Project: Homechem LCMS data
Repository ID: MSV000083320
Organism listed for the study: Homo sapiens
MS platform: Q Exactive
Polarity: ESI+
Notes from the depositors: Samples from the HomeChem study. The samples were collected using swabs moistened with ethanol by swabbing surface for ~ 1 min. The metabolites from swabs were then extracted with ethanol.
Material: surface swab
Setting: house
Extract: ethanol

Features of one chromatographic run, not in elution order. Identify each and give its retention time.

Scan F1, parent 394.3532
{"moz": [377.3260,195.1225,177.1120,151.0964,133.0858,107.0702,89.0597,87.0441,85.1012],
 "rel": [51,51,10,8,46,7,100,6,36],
 "ann": ["C21H45O5+ loss of NH3","C8H19O5+","","C6H15O4+","","C4H11O3+","","C4H7O2+","C6H13+"]}
Annotation: Ion C21H48NO5+, likely [M+NH4]+ of C21H44O5; structure open. RT 6.6 min.
Structure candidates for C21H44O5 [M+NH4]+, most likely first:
2-[2-[2-(2-tridecoxyethoxy)ethoxy]ethoxy]ethanol, CCCCCCCCCCCCCOCCOCCOCCOCCO 0.39
2-[2-[2-[2-(11-methyldodecoxy)ethoxy]ethoxy]ethoxy]ethanol, CC(C)CCCCCCCCCCOCCOCCOCCOCCO 0.11
CCCCCCCCCC(C)CCOCCOCCOCCOCCO (in silico) 0.03
something else 0.47

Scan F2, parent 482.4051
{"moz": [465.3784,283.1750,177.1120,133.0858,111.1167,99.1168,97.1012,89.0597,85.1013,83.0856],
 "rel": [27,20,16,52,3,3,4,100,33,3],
 "ann": ["C25H53O7+ loss of NH3","C12H27O7+","","","","","","","C6H13+",""]}
Annotation: Ion C25H56NO7+, likely [M+NH4]+ of C25H52O7; structure open. RT 6.5 min.
Structure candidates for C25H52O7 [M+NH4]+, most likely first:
CCCCCCCCCCCCCOCCOCCOCCOCCOCCOCCO 0.30
CC(C)CCCCCCCCCCOCCOCCOCCOCCOCCOCCO 0.09
something else 0.61

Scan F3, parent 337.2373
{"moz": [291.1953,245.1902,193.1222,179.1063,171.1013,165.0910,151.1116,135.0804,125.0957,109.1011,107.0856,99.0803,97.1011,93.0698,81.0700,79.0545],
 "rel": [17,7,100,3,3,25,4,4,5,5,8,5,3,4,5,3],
 "ann": ["C18H27O3+ loss of C2H6O","C17H25O+ loss of C3H8O3","C12H17O2+","","","C10H13O2+","","","","C8H13+","C8H11+","C6H11O+","","C7H9+","C6H9+",""]}
Annotation: Ion formula C20H33O4+; adduct and structure open. Likely class: Fatty Acyls. RT 6.9 min.

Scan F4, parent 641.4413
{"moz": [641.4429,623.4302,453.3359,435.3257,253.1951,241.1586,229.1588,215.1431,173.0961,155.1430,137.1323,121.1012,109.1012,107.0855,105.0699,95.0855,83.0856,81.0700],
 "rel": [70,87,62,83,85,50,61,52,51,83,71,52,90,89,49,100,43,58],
 "ann": ["precursor","C39H59O6+ loss of H2O","C30H45O3+","C30H43O2+","C19H25+","C17H21O+","C16H21O+","C15H19O+","C12H13O+","C10H19O+","C10H17+","","C8H13+","C8H11+","C8H9+","C7H11+","C6H11+","C6H9+"]}
Annotation: Ion formula C39H61O7+; adduct and structure open. RT 6.7 min.

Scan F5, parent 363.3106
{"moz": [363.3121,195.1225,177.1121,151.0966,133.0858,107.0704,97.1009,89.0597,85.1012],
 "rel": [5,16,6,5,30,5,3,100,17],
 "ann": ["precursor","C8H19O5+","","C6H15O4+","","C4H11O3+","","","C6H13+"]}
Annotation: Ion formula C20H43O5+; adduct and structure open. RT 6.6 min.

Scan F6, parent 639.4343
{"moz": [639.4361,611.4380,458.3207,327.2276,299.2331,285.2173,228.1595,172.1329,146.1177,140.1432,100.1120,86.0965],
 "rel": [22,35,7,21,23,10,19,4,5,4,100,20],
 "ann": ["precursor","C32H59N4O7+ loss of CO","C23H44N3O6+","C17H31N2O4+","C16H31N2O3+","C15H29N2O3+","C12H22NO3+","","C7H16NO2+","","C6H14N+","C5H12N+"]}
Annotation: Ion C33H59N4O8+, likely [M+H]+ of C33H58N4O8; structure open. RT 6.9 min.
Structure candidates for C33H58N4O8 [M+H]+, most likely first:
Sporidesmolide-I, CC(C)CC1N=C(O)C(C(C)C)N=C(O)C(C(C)C)OC(=O)C(CC(C)C)N(C)C(=O)C(C(C)C)N=C(O)C(C(C)C)OC1=O 0.30
CC(C)CC1NC(=O)C(C(C)C)NC(=O)CC(C)COC(=O)C(CC(C)C)N(C)C(=O)C(C(C)C)NC(=O)C(C(C)C)OC1=O 0.15
something else 0.55

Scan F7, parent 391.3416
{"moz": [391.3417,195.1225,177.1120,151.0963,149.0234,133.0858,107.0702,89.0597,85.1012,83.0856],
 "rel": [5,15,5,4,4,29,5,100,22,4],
 "ann": ["precursor","C8H19O5+","","C6H15O4+","","","C4H11O3+","","C6H13+",""]}
Annotation: Ion formula C22H47O5+; adduct and structure open. RT 7.3 min.

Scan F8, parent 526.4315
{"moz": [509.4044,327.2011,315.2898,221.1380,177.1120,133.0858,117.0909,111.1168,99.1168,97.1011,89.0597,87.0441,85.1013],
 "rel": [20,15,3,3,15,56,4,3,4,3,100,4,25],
 "ann": ["C27H57O8+ loss of NH3","C14H31O8+","","","","","C6H13O2+","","","","","C4H7O2+","C6H13+"]}
Annotation: Ion C27H60NO8+, likely [M+NH4]+ of C27H56O8; structure open. RT 6.6 min.
Structure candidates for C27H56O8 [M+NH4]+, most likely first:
CCCCCCCCCCCCCOCCOCCOCCOCCOCCOCCOCCO 0.19
CCCCCCCCCCCC(C)OCCOCCOCCOCCOCCOCCOCCO (in silico) 0.10
something else 0.71

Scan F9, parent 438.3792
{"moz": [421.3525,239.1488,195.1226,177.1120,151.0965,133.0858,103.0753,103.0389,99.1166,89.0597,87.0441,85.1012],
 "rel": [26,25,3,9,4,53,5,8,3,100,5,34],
 "ann": ["C23H49O6+ loss of NH3","C10H23O6+","","","","","C5H11O2+","C4H7O3+","","","C4H7O2+","C6H13+"]}
Annotation: Ion C23H52NO6+, likely [M+NH4]+ of C23H48O6; structure open. RT 6.6 min.
Structure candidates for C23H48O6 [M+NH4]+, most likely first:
2-[2-[2-[2-(2-tridecoxyethoxy)ethoxy]ethoxy]ethoxy]ethanol, CCCCCCCCCCCCCOCCOCCOCCOCCOCCO 0.30
something else 0.70

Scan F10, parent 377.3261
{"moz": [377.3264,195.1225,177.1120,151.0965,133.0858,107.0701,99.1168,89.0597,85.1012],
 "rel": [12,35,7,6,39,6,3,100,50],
 "ann": ["precursor","C8H19O5+","","C6H15O4+","","C4H11O3+","","","C6H13+"]}
Annotation: Ion C21H45O5+, likely [M+H]+ of C21H44O5; structure open. RT 6.6 min.
Structure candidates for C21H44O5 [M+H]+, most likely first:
2-[2-[2-(2-tridecoxyethoxy)ethoxy]ethoxy]ethanol, CCCCCCCCCCCCCOCCOCCOCCOCCO 0.43
2-[2-[2-[2-(11-methyldodecoxy)ethoxy]ethoxy]ethoxy]ethanol, CC(C)CCCCCCCCCCOCCOCCOCCOCCO 0.05
something else 0.52

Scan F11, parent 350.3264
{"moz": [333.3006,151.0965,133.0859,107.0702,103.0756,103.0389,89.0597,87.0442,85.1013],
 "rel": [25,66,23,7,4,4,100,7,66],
 "ann": ["C19H41O4+ loss of NH3","C6H15O4+","","C4H11O3+","","","","C4H7O2+","C6H13+"]}
Annotation: Ion C19H44NO4+, likely [M+NH4]+ of C19H40O4; structure open. RT 6.6 min.
Structure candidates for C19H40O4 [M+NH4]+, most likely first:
2-[2-(2-tridecoxyethoxy)ethoxy]ethanol, CCCCCCCCCCCCCOCCOCCOCCO 0.46
2-[2-[2-(11-methyldodecoxy)ethoxy]ethoxy]ethanol, CC(C)CCCCCCCCCCOCCOCCOCCO 0.05
CCCCCCCCCCCCOCCCOCCOCCO (in silico) 0.03
something else 0.46

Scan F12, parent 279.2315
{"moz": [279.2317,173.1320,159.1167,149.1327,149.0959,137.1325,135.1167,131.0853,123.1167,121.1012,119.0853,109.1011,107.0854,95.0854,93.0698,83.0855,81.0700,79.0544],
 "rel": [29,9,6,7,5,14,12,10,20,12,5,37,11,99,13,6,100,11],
 "ann": ["precursor","","","C11H17+","C10H13O+","C10H17+","C10H15+","C10H11+","C9H15+","","C9H11+","C8H13+","C8H11+","C7H11+","C7H9+","C6H11+","C6H9+","C6H7+"]}
Annotation: Lipid FA 18:3 (C18H30O2, [M+H]+), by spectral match. RT 7.2 min.

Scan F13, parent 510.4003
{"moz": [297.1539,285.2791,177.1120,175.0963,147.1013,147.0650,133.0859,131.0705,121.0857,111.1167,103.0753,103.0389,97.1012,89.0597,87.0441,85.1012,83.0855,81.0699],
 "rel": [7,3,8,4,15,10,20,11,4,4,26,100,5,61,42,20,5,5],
 "ann": ["C12H25O8+","","C8H17O4+","C8H15O4+","C7H15O3+","C6H11O4+","","C6H11O3+","","","C5H11O2+","C4H7O3+","C7H13+","C4H9O2+","C4H7O2+","C6H13+","C6H11+","C6H9+"]}
Annotation: Ion C26H56NO8+, likely [M+NH4]+ of C26H52O8; structure open. RT 7.2 min.
Structure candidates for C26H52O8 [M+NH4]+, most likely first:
CCCCCCCCCCCCCCOCCOCCOCCOCCOCCOCC(=O)O 0.13
something else 0.87

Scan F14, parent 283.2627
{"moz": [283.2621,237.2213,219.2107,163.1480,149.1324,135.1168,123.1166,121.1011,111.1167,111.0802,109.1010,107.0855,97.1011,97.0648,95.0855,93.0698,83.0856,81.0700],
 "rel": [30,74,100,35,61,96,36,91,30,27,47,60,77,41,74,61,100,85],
 "ann": ["precursor","","C16H27+ loss of C2H8O2","","C11H17+","C10H15+","C9H15+","","C8H15+","C7H11O+","C8H13+","C8H11+","C7H13+","C6H9O+","C7H11+","C7H9+","C6H11+","C6H9+"]}
Annotation: Tentative: FA 18:1 (C18H34O2, [M+H]+). RT 7.3 min.

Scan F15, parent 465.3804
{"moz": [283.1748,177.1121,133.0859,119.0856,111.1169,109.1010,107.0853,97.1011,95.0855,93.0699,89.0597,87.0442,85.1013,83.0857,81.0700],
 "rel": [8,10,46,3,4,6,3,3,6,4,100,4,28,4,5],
 "ann": ["C12H27O7+","","","","C8H15+","C8H13+","","","C7H11+","","","C4H7O2+","C6H13+","","C6H9+"]}
Annotation: Ion C25H53O7+, likely [M+H]+ of C25H52O7; structure open. RT 6.6 min.
Structure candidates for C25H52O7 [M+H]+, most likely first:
CCCCCCCCCCCCCOCCOCCOCCOCCOCCOCCO 0.30
CC(C)CCCCCCCCCCOCCOCCOCCOCCOCCOCCO 0.05
something else 0.65

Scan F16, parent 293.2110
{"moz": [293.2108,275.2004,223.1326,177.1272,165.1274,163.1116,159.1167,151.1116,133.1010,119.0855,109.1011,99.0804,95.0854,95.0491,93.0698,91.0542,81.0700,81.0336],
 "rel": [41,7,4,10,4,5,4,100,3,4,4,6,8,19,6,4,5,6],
 "ann": ["precursor","C18H27O2+ loss of H2O","C13H19O3+ loss of C5H10","C12H17O+","C11H17O+","C11H15O+","C12H15+","C10H15O+","","C9H11+","C8H13+","C6H11O+","C7H11+","C6H7O+","C7H9+","C7H7+","C6H9+",""]}
Annotation: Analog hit: FA 18:3;O | [M+H-H2O]+ | delta +15.9949 | +O. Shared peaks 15, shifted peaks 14. Ion formula C18H29O3+. The scaffold is a hypothesis. RT 6.7 min.

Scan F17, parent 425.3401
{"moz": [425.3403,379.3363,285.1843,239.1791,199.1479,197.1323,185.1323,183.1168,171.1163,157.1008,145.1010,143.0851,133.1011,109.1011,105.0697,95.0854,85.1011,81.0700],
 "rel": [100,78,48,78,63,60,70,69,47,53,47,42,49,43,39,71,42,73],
 "ann": ["precursor","C28H43+ loss of CH2O2","C19H25O2+","C18H23+","C15H19+","C15H17+","C14H17+","C14H15+","C13H15+","C12H13+","C11H13+","C11H11+","","C8H13+","C8H9+","C7H11+","C6H13+","C6H9+"]}
Annotation: Ion formula C29H45O2+; adduct and structure open. RT 7.2 min.

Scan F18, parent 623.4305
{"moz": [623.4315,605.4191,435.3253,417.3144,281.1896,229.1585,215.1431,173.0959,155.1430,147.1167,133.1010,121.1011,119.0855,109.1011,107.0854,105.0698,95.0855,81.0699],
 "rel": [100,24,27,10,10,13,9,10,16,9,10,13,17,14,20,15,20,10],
 "ann": ["precursor","C39H57O5+ loss of H2O","C30H43O2+","C30H41O+","C20H25O+","C16H21O+","C15H19O+","C12H13O+","C10H19O+","C11H15+","","","C9H11+","C8H13+","C8H11+","C8H9+","C7H11+","C6H9+"]}
Annotation: Ion formula C39H59O6+; adduct and structure open. RT 6.7 min.

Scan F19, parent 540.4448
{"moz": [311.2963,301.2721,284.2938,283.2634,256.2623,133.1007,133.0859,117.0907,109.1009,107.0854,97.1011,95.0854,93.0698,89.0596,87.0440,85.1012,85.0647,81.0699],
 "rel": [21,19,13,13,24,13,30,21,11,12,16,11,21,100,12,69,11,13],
 "ann": ["","","C18H38NO+","C18H35O2+","C16H34NO+","","","C6H13O2+","C8H13+","C8H11+","C7H13+","C7H11+","C7H9+","","C4H7O2+","C6H13+","C5H9O+","C6H9+"]}
Annotation: Ion formula C28H62NO8+; adduct and structure open. RT 7.1 min.

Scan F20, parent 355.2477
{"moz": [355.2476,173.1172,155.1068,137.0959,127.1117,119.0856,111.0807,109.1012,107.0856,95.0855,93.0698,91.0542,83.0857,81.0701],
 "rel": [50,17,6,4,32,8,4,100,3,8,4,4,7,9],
 "ann": ["precursor","C9H17O3+","C9H15O2+","C9H13O+","C8H15O+","C9H11+","","C8H13+","","C7H11+","","C7H7+","C6H11+","C6H9+"]}
Annotation: Ion formula C20H35O5+; adduct and structure open. RT 7.0 min.

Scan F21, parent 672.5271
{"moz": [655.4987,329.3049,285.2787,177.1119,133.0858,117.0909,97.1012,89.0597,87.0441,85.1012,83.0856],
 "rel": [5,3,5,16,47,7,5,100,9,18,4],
 "ann": ["C34H71O11+ loss of NH3","","C18H37O2+","C8H17O4+","","C6H13O2+","C7H13+","C4H9O2+","C4H7O2+","C6H13+",""]}
Annotation: Ion C34H74NO11+, likely [M+NH4]+ of C34H70O11; structure open. RT 7.2 min.
Structure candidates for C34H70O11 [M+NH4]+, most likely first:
CCCCCCCCCCCCCCOCCOCCOCCOCCOCCOCCOCCOCCOCCOCCO 0.50
something else 0.50

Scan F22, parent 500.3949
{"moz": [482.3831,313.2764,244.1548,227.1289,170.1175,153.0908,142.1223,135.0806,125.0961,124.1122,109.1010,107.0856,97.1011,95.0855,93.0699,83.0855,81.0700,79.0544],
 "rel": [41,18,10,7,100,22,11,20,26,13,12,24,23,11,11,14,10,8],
 "ann": ["C28H52NO5+ loss of H2O","","C12H22NO4+","","C9H16NO2+","C9H13O2+","C8H16NO+","","","C8H14N+","C8H13+","C8H11+","C7H13+","C7H11+","C7H9+","C6H11+","C6H9+","C6H7+"]}
Annotation: Ion C28H54NO6+, likely [M+H]+ of C28H53NO6; structure open. Likely class: Glycerolipids. RT 7.5 min.

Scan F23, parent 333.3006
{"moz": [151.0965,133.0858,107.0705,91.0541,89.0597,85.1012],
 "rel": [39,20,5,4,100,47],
 "ann": ["C6H15O4+","","C4H11O3+","","","C6H13+"]}
Annotation: Ion formula C19H41O4+; adduct and structure open. RT 6.7 min.

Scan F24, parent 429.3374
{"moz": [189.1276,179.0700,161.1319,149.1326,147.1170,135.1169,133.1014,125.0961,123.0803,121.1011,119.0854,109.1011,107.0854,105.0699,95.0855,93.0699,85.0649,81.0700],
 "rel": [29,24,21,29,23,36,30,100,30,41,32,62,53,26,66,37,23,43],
 "ann": ["C13H17O+","","C12H17+","C11H17+","C11H15+","C10H15+","","","","","C9H11+","C8H13+","C8H11+","C8H9+","C7H11+","C7H9+","","C6H9+"]}
Annotation: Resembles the [M+H-2H2O]+ spectrum of Obeticholic acid (CCC1C(O)C2C3CCC(C(C)CCC(=O)O)C3(C)CCC2C2(C)CCC(O)CC12, m/z 385.3101); the precursor differs by +C2H4O. (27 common, 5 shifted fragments) That gives C28H45O3+. Treat the relationship as a lead only. RT 6.9 min.

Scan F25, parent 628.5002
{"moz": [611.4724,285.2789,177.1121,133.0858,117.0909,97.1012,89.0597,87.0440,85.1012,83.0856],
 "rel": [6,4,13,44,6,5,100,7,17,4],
 "ann": ["C32H67O10+ loss of NH3","C18H37O2+","C8H17O4+","","C6H13O2+","C7H13+","C4H9O2+","C4H7O2+","C6H13+","C6H11+"]}
Annotation: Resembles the [M+NH4]+ spectrum of Polidocanol (CCCCCCCCCCCCOCCOCCOCCOCCOCCOCCOCCOCCOCCO, m/z 600.4681); the precursor differs by +C2H4. 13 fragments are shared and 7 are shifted. So [M+NH4]+ of C32H66O10. Most simply C2H4 more (chain two carbons longer, or two methyls), position undetermined. The scaffold is a hypothesis. RT 7.2 min.
